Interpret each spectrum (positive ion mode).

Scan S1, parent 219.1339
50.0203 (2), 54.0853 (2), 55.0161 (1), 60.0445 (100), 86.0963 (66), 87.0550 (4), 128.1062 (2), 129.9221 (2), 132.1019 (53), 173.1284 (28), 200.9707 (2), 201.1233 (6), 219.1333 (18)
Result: Diagnostic: 86.0963 leucine/isoleucine immonium. [M+H]+ of Serylleucine (C9H18N2O4); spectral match. CC(C)CC(NC(=O)C(N)CO)C(=O)O Stereochemistry is not determined. tR 123 s.

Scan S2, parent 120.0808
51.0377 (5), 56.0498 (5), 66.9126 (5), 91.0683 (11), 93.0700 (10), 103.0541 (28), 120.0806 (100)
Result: Peaks explained: 103.0541 C8H7+, 93.0700 C7H9+, 56.0498 C3H6N+. The ion is C8H10N+. tR 122 s.

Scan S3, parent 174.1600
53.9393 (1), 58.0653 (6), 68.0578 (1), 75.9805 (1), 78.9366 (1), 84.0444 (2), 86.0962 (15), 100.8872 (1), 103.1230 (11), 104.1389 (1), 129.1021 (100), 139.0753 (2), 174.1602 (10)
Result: Peaks explained: 129.1021 C6H13N2O+, 103.1230 C5H15N2+, 86.0962 C5H12N+, 58.0653 C3H8N+. The ion is C8H20N3O+. tR 118 s.
Ranked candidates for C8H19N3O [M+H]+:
  0.20 1-[3-(dimethylamino)propyl]-3-ethylurea, CCNC(=O)NCCCN(C)C
  0.80 something else

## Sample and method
Source: Mus musculus
Instrument: Q Exactive
Genotype: wild type
Material: feces
Extract: 70% methanol
Dataset: BAAT knockout mouse metabolome
Accession: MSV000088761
